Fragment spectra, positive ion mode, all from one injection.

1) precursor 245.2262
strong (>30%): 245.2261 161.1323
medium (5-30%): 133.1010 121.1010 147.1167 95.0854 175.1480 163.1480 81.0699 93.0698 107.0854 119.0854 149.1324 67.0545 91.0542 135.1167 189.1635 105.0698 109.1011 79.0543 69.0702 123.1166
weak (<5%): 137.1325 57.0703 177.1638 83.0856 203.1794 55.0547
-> The ion is C18H29+. Observed at 7.3 min.
Peak assignments: m/z 55.0547 C4H7+; m/z 57.0703 C4H9+; m/z 67.0545 C5H7+; m/z 69.0702 C5H9+; m/z 79.0543 C6H7+; m/z 81.0699 C6H9+; m/z 83.0856 C6H11+; m/z 91.0542 C7H7+; m/z 93.0698 C7H9+; m/z 95.0854 C7H11+; m/z 105.0698 C8H9+; m/z 107.0854 C8H11+; m/z 109.1011 C8H13+; m/z 119.0854 C9H11+; m/z 121.1010 C9H13+; m/z 123.1166 C9H15+; m/z 133.1010 C10H13+; m/z 135.1167 C10H15+; m/z 137.1325 C10H17+; m/z 147.1167 C11H15+ (loss of C7H14); m/z 149.1324 C11H17+ (loss of C7H12); m/z 161.1323 C12H17+ (loss of C6H12); m/z 163.1480 C12H19+ (loss of C6H10); m/z 175.1480 C13H19+ (loss of C5H10); m/z 177.1638 C13H21+ (loss of C5H8); m/z 189.1635 C14H21+ (loss of C4H8); m/z 203.1794 C15H23+ (loss of C3H6); m/z 245.2261 precursor

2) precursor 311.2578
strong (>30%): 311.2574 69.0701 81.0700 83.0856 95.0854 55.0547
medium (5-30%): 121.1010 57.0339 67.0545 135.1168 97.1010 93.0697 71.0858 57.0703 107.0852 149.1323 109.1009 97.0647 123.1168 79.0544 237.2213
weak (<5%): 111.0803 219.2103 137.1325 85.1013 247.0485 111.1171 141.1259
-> The ion is C19H35O3+. Likely class: Glycerolipids. Observed at 7.0 min.
Peak assignments: m/z 55.0547 C4H7+; m/z 57.0339 C3H5O+; m/z 57.0703 C4H9+; m/z 67.0545 C5H7+; m/z 69.0701 C5H9+; m/z 71.0858 C5H11+; m/z 79.0544 C6H7+; m/z 81.0700 C6H9+; m/z 83.0856 C6H11+; m/z 85.1013 C6H13+; m/z 93.0697 C7H9+; m/z 95.0854 C7H11+; m/z 97.0647 C6H9O+; m/z 97.1010 C7H13+; m/z 107.0852 C8H11+; m/z 109.1009 C8H13+; m/z 111.0803 C7H11O+; m/z 111.1171 C8H15+; m/z 121.1010 C9H13+; m/z 123.1168 C9H15+; m/z 135.1168 C10H15+; m/z 137.1325 C10H17+; m/z 149.1323 C11H17+; m/z 219.2103 C16H27+ (loss of C3H8O3); m/z 237.2213 C16H29O+ (loss of C3H6O2); m/z 311.2574 precursor

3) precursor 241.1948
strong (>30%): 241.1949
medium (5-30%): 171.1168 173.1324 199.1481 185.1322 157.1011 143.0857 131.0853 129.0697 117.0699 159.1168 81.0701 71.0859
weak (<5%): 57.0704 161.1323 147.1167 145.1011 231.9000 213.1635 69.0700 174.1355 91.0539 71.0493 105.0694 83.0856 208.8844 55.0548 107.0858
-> The ion is C18H25+. Observed at 7.4 min.
Peak assignments: m/z 55.0548 C4H7+; m/z 57.0704 C4H9+; m/z 69.0700 C5H9+; m/z 71.0859 C5H11+; m/z 81.0701 C6H9+; m/z 83.0856 C6H11+; m/z 91.0539 C7H7+; m/z 105.0694 C8H9+; m/z 107.0858 C8H11+; m/z 117.0699 C9H9+; m/z 129.0697 C10H9+; m/z 131.0853 C10H11+; m/z 143.0857 C11H11+ (loss of C7H14); m/z 145.1011 C11H13+ (loss of C7H12); m/z 147.1167 C11H15+ (loss of C7H10); m/z 157.1011 C12H13+ (loss of C6H12); m/z 159.1168 C12H15+ (loss of C6H10); m/z 161.1323 C12H17+ (loss of C6H8); m/z 171.1168 C13H15+ (loss of C5H10); m/z 173.1324 C13H17+ (loss of C5H8); m/z 185.1322 C14H17+ (loss of C4H8); m/z 199.1481 C15H19+ (loss of C3H6); m/z 213.1635 C16H21+ (loss of C2H4); m/z 241.1949 precursor

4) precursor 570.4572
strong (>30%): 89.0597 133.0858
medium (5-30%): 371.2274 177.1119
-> Ion C29H64NO9+, likely [M+NH4]+ of C29H60O9; structure open. Observed at 7.3 min.
Peak assignments: m/z 89.0597 C4H9O2+; m/z 133.0858 C6H13O3+; m/z 177.1119 C8H17O4+; m/z 371.2274 C16H35O9+
Ranked candidates for C29H60O9 [M+NH4]+: CCCCCCCCCCCC(C)OCCOCCOCCOCCOCCOCCOCCOCCO: 0.26; CCCCCCCCCCCCCOCCOCCOCCOCCOCCOCCOCCOCCO: 0.14; CCCCCCCCCCC(CC)OCCOCCOCCOCCOCCOCCOCCOCCO (in silico): 0.04; CCCCCCC(CCCCCC)OCCOCCOCCOCCOCCOCCOCCOCCO (in silico): 0.03; other: 0.53

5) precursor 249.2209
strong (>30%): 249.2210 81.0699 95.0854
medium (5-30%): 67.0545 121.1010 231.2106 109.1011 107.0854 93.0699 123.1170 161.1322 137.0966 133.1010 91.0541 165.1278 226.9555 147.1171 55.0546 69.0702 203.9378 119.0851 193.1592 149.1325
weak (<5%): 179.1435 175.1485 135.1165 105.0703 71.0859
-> The ion is C17H29O+. Observed at 7.4 min.
Peak assignments: m/z 55.0546 C4H7+; m/z 67.0545 C5H7+; m/z 69.0702 C5H9+; m/z 71.0859 C5H11+; m/z 81.0699 C6H9+; m/z 91.0541 C7H7+; m/z 93.0699 C7H9+; m/z 95.0854 C7H11+; m/z 105.0703 C8H9+; m/z 107.0854 C8H11+; m/z 109.1011 C8H13+; m/z 119.0851 C9H11+; m/z 121.1010 C9H13+; m/z 123.1170 C9H15+; m/z 133.1010 C10H13+; m/z 135.1165 C10H15+; m/z 137.0966 C9H13O+; m/z 147.1171 C11H15+; m/z 149.1325 C11H17+; m/z 161.1322 C12H17+ (loss of C5H12O); m/z 165.1278 C11H17O+ (loss of C6H12); m/z 175.1485 C13H19+ (loss of C4H10O); m/z 179.1435 C12H19O+ (loss of C5H10); m/z 193.1592 C13H21O+ (loss of C4H8); m/z 231.2106 C17H27+ (loss of H2O); m/z 249.2210 precursor

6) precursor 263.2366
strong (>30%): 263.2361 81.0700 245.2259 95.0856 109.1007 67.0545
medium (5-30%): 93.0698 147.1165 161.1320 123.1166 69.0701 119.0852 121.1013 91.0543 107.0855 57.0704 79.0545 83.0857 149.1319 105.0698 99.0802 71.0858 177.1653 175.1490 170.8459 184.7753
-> The ion is C18H31O+. Observed at 7.2 min.
Peak assignments: m/z 57.0704 C4H9+; m/z 67.0545 C5H7+; m/z 69.0701 C5H9+; m/z 71.0858 C5H11+; m/z 79.0545 C6H7+; m/z 81.0700 C6H9+; m/z 83.0857 C6H11+; m/z 91.0543 C7H7+; m/z 93.0698 C7H9+; m/z 95.0856 C7H11+; m/z 99.0802 C6H11O+; m/z 105.0698 C8H9+; m/z 107.0855 C8H11+; m/z 109.1007 C8H13+; m/z 119.0852 C9H11+; m/z 121.1013 C9H13+; m/z 123.1166 C9H15+; m/z 147.1165 C11H15+; m/z 149.1319 C11H17+; m/z 161.1320 C12H17+; m/z 175.1490 C13H19+ (loss of C5H12O); m/z 245.2259 C18H29+ (loss of H2O); m/z 263.2361 precursor

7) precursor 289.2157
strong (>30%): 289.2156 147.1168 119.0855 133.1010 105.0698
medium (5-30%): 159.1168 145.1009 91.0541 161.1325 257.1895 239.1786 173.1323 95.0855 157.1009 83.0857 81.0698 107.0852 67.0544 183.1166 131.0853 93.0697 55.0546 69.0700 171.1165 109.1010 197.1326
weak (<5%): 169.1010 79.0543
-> The ion is C19H29O2+. Observed at 7.0 min.
Peak assignments: m/z 55.0546 C4H7+; m/z 67.0544 C5H7+; m/z 69.0700 C5H9+; m/z 79.0543 C6H7+; m/z 81.0698 C6H9+; m/z 83.0857 C6H11+; m/z 91.0541 C7H7+; m/z 93.0697 C7H9+; m/z 95.0855 C7H11+; m/z 105.0698 C8H9+; m/z 107.0852 C8H11+; m/z 109.1010 C8H13+; m/z 119.0855 C9H11+; m/z 131.0853 C10H11+; m/z 133.1010 C10H13+; m/z 145.1009 C11H13+; m/z 147.1168 C11H15+; m/z 157.1009 C12H13+; m/z 159.1168 C12H15+; m/z 161.1325 C12H17+; m/z 171.1165 C13H15+; m/z 173.1323 C13H17+; m/z 239.1786 C18H23+ (loss of CH6O2); m/z 257.1895 C18H25O+ (loss of CH4O); m/z 289.2156 precursor

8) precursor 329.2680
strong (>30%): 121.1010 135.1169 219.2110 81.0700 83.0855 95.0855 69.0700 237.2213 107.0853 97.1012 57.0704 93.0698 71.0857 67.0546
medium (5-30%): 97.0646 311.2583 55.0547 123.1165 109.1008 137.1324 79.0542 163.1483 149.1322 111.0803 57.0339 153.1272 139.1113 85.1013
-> Ion C19H37O4+, likely [M+H]+ of C19H36O4; structure open. Observed at 7.1 min.
Peak assignments: m/z 55.0547 C4H7+; m/z 57.0339 C3H5O+; m/z 57.0704 C4H9+; m/z 67.0546 C5H7+; m/z 69.0700 C5H9+; m/z 71.0857 C5H11+; m/z 79.0542 C6H7+; m/z 81.0700 C6H9+; m/z 83.0855 C6H11+; m/z 85.1013 C6H13+; m/z 93.0698 C7H9+; m/z 95.0855 C7H11+; m/z 97.0646 C6H9O+; m/z 97.1012 C7H13+; m/z 107.0853 C8H11+; m/z 109.1008 C8H13+; m/z 111.0803 C7H11O+; m/z 121.1010 C9H13+; m/z 123.1165 C9H15+; m/z 135.1169 C10H15+; m/z 137.1324 C10H17+; m/z 139.1113 C9H15O+; m/z 149.1322 C11H17+; m/z 153.1272 C10H17O+; m/z 163.1483 C12H19+; m/z 219.2110 C16H27+; m/z 237.2213 C16H29O+ (loss of C3H8O3); m/z 311.2583 C19H35O3+ (loss of H2O)

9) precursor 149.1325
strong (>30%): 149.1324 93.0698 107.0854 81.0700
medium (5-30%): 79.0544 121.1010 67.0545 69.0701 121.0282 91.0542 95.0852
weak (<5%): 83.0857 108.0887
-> The ion is C11H17+. Observed at 7.3 min.
Peak assignments: m/z 67.0545 C5H7+ (loss of C6H10); m/z 69.0701 C5H9+ (loss of C6H8); m/z 79.0544 C6H7+ (loss of C5H10); m/z 81.0700 C6H9+ (loss of C5H8); m/z 83.0857 C6H11+ (loss of C5H6); m/z 91.0542 C7H7+ (loss of C4H10); m/z 93.0698 C7H9+ (loss of C4H8); m/z 95.0852 C7H11+ (loss of C4H6); m/z 107.0854 C8H11+ (loss of C3H6); m/z 121.1010 C9H13+ (loss of C2H4); m/z 149.1324 precursor

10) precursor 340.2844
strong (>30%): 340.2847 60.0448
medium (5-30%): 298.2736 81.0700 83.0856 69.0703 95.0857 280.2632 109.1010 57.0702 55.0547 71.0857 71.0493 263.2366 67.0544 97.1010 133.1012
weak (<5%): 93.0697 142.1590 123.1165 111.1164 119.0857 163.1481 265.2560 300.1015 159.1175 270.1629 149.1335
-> The ion is C20H38NO3+. Observed at 7.2 min.
Peak assignments: m/z 55.0547 C4H7+; m/z 57.0702 C4H9+; m/z 60.0448 C2H6NO+; m/z 67.0544 C5H7+; m/z 69.0703 C5H9+; m/z 71.0493 C4H7O+; m/z 71.0857 C5H11+; m/z 81.0700 C6H9+; m/z 83.0856 C6H11+; m/z 93.0697 C7H9+; m/z 95.0857 C7H11+; m/z 97.1010 C7H13+; m/z 109.1010 C8H13+; m/z 111.1164 C8H15+; m/z 119.0857 C9H11+; m/z 123.1165 C9H15+; m/z 133.1012 C10H13+; m/z 142.1590 C9H20N+; m/z 159.1175 C12H15+; m/z 163.1481 C12H19+; m/z 263.2366 C18H31O+ (loss of C2H7NO2); m/z 280.2632 C18H34NO+ (loss of C2H4O2); m/z 298.2736 C18H36NO2+ (loss of C2H2O); m/z 340.2847 precursor

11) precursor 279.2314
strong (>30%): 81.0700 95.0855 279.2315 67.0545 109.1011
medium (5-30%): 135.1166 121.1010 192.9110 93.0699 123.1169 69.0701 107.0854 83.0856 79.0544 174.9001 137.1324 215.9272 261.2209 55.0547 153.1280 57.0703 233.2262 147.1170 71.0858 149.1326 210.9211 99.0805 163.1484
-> The ion is C18H31O2+. Observed at 7.0 min.
Peak assignments: m/z 55.0547 C4H7+; m/z 57.0703 C4H9+; m/z 67.0545 C5H7+; m/z 69.0701 C5H9+; m/z 71.0858 C5H11+; m/z 79.0544 C6H7+; m/z 81.0700 C6H9+; m/z 83.0856 C6H11+; m/z 93.0699 C7H9+; m/z 95.0855 C7H11+; m/z 99.0805 C6H11O+; m/z 107.0854 C8H11+; m/z 109.1011 C8H13+; m/z 121.1010 C9H13+; m/z 123.1169 C9H15+; m/z 135.1166 C10H15+; m/z 137.1324 C10H17+; m/z 147.1170 C11H15+; m/z 149.1326 C11H17+; m/z 153.1280 C10H17O+; m/z 163.1484 C12H19+; m/z 233.2262 C17H29+ (loss of CH2O2); m/z 261.2209 C18H29O+ (loss of H2O); m/z 279.2315 precursor

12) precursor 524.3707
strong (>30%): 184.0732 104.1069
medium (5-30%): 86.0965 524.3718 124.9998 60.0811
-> LPC 18:0, C26H54NO7P, [M+H]+; lysophosphatidylcholine by its class-specific fragments. Observed at 7.2 min.
Peak assignments: m/z 60.0811 C3H10N+; m/z 86.0965 C5H12N+; m/z 104.1069 C5H14NO+; m/z 124.9998 C2H6O4P+; m/z 184.0732 C5H15NO4P+; m/z 524.3718 precursor

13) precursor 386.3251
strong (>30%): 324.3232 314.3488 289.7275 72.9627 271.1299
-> No annotation. Observed at 7.0 min.

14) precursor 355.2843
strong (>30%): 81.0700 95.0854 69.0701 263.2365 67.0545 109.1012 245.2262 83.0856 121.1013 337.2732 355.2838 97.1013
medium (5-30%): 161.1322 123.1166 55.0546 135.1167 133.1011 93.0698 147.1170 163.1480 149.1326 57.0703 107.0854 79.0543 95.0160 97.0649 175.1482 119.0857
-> Level 3: C21H38O4 | [M+H]+ | MG 18:2 or isomer. Observed at 7.3 min.
Peak assignments: m/z 79.0543 C6H7+; m/z 81.0700 C6H9+; m/z 83.0856 C6H11+; m/z 93.0698 C7H9+; m/z 95.0854 C7H11+; m/z 97.0649 C6H9O+; m/z 97.1013 C7H13+; m/z 107.0854 C8H11+; m/z 109.1012 C8H13+; m/z 119.0857 C9H11+; m/z 121.1013 C9H13+; m/z 123.1166 C9H15+; m/z 133.1011 C10H13+; m/z 135.1167 C10H15+; m/z 147.1170 C11H15+; m/z 149.1326 C11H17+; m/z 161.1322 C12H17+; m/z 163.1480 C12H19+; m/z 175.1482 C13H19+; m/z 245.2262 C18H29+; m/z 263.2365 C18H31O+ (loss of C3H8O3); m/z 337.2732 C21H37O3+ (loss of H2O); m/z 355.2838 precursor

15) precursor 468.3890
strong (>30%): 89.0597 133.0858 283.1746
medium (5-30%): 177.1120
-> Ion C24H54NO7+, likely [M+NH4]+ of C24H50O7; structure open. Observed at 7.0 min.
Peak assignments: m/z 283.1746 C12H27O7+
Ranked candidates for C24H50O7 [M+NH4]+: Hexaethylene glycol monododecyl ether, CCCCCCCCCCCCOCCOCCOCCOCCOCCOCCO: 0.15; CCCCCCCCCCC(C)OCCOCCOCCOCCOCCOCCO (in silico): 0.05; CCCCCCCC(CCCC)OCCOCCOCCOCCOCCOCCO: 0.04; other: 0.76

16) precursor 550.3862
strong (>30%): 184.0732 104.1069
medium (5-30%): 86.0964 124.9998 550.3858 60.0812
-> Level 3: LPC 20:1 | C28H56NO7P | [M+H]+. The chain is known only by its carbons and double bonds. Observed at 7.0 min.
Peak assignments: m/z 60.0812 C3H10N+; m/z 86.0964 C5H12N+; m/z 104.1069 C5H14NO+; m/z 124.9998 C2H6O4P+; m/z 184.0732 C5H15NO4P+; m/z 550.3858 precursor

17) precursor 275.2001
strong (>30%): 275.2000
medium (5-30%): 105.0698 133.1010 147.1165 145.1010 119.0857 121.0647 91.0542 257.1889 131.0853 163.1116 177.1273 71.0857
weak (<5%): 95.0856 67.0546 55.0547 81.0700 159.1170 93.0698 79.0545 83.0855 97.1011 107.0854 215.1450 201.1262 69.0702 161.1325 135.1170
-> The ion is C18H27O2+. Likely class: Fatty Acyls. Observed at 6.9 min.
Peak assignments: m/z 55.0547 C4H7+; m/z 67.0546 C5H7+; m/z 69.0702 C5H9+; m/z 71.0857 C5H11+; m/z 79.0545 C6H7+; m/z 81.0700 C6H9+; m/z 83.0855 C6H11+; m/z 91.0542 C7H7+; m/z 93.0698 C7H9+; m/z 95.0856 C7H11+; m/z 97.1011 C7H13+; m/z 105.0698 C8H9+; m/z 107.0854 C8H11+; m/z 119.0857 C9H11+; m/z 121.0647 C8H9O+; m/z 131.0853 C10H11+; m/z 133.1010 C10H13+; m/z 135.1170 C10H15+; m/z 145.1010 C11H13+; m/z 147.1165 C11H15+; m/z 159.1170 C12H15+; m/z 161.1325 C12H17+; m/z 163.1116 C11H15O+; m/z 177.1273 C12H17O+ (loss of C6H10O); m/z 257.1889 C18H25O+ (loss of H2O); m/z 275.2000 precursor

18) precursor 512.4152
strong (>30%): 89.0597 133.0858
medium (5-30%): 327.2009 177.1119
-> Ion C26H58NO8+, likely [M+NH4]+ of C26H54O8; structure open. Observed at 7.0 min.
Peak assignments: m/z 89.0597 C4H9O2+; m/z 133.0858 C6H13O3+; m/z 177.1119 C8H17O4+; m/z 327.2009 C14H31O8+
Ranked candidates for C26H54O8 [M+NH4]+: Dodecylheptaglycol, CCCCCCCCCCCCOCCOCCOCCOCCOCCOCCOCCO: 0.30; CCCCCCCCCCC(C)OCCOCCOCCOCCOCCOCCOCCO (in silico): 0.05; other: 0.65

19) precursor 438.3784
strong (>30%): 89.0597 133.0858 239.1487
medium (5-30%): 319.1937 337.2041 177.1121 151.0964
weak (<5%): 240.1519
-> Ion C23H52NO6+, likely [M+NH4]+ of C23H48O6; structure open. Likely class: Organooxygen compounds. Observed at 7.4 min.
Peak assignments: m/z 151.0964 C6H15O4+; m/z 239.1487 C10H23O6+
Ranked candidates for C23H48O6 [M+NH4]+: 2-[2-[2-[2-(2-tridecoxyethoxy)ethoxy]ethoxy]ethoxy]ethanol, CCCCCCCCCCCCCOCCOCCOCCOCCOCCO: 0.14; CCCCCCCCCCCC(C)OCCOCCOCCOCCOCCO (in silico): 0.09; CCCCCCCC(CCCCC)OCCOCCOCCOCCOCCO: 0.03; other: 0.74

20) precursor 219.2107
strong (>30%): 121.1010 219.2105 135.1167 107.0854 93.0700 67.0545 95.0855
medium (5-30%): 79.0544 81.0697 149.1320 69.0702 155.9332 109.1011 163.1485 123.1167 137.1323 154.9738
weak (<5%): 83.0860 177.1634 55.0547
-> The ion is C16H27+. Possibly formed in the source. Observed at 7.1 min.
Peak assignments: m/z 55.0547 C4H7+; m/z 67.0545 C5H7+; m/z 69.0702 C5H9+; m/z 79.0544 C6H7+; m/z 81.0697 C6H9+; m/z 83.0860 C6H11+; m/z 93.0700 C7H9+; m/z 95.0855 C7H11+; m/z 107.0854 C8H11+; m/z 109.1011 C8H13+; m/z 121.1010 C9H13+ (loss of C7H14); m/z 123.1167 C9H15+ (loss of C7H12); m/z 135.1167 C10H15+ (loss of C6H12); m/z 137.1323 C10H17+ (loss of C6H10); m/z 149.1320 C11H17+ (loss of C5H10); m/z 163.1485 C12H19+ (loss of C4H8); m/z 177.1634 C13H21+ (loss of C3H6); m/z 219.2105 precursor

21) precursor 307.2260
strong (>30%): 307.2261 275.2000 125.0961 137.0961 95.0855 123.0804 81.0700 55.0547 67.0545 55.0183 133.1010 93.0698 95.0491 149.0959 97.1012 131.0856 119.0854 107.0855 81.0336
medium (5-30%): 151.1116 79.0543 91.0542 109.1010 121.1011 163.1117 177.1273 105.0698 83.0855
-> The ion is C19H31O3+. Observed at 7.3 min.
Peak assignments: m/z 55.0183 C3H3O+; m/z 55.0547 C4H7+; m/z 67.0545 C5H7+; m/z 79.0543 C6H7+; m/z 81.0336 C5H5O+; m/z 81.0700 C6H9+; m/z 83.0855 C6H11+; m/z 91.0542 C7H7+; m/z 93.0698 C7H9+; m/z 95.0491 C6H7O+; m/z 95.0855 C7H11+; m/z 97.1012 C7H13+; m/z 105.0698 C8H9+; m/z 107.0855 C8H11+; m/z 109.1010 C8H13+; m/z 119.0854 C9H11+; m/z 121.1011 C9H13+; m/z 123.0804 C8H11O+; m/z 125.0961 C8H13O+; m/z 131.0856 C10H11+; m/z 133.1010 C10H13+; m/z 137.0961 C9H13O+; m/z 149.0959 C10H13O+; m/z 151.1116 C10H15O+; m/z 163.1117 C11H15O+; m/z 177.1273 C12H17O+; m/z 275.2000 C18H27O2+ (loss of CH4O); m/z 307.2261 precursor

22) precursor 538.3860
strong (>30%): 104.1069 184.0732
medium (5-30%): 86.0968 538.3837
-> Fragments are those of a lysophosphatidylcholine. Mass fits LPC 19:0, C27H56NO7P, as [M+H]+. Observed at 7.2 min.
Peak assignments: m/z 86.0968 C5H12N+; m/z 104.1069 C5H14NO+; m/z 184.0732 C5H15NO4P+; m/z 538.3837 precursor

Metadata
Organism or sample type: Mus musculus
Mass spectrometer: Q Exactive
Preparation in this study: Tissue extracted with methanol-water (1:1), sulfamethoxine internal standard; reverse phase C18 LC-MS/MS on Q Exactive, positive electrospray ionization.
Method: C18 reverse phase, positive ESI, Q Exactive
Extract: methanol-water (1:1)
Sex: female
Project: ABX 3D Mouse Plates 17-21
Repository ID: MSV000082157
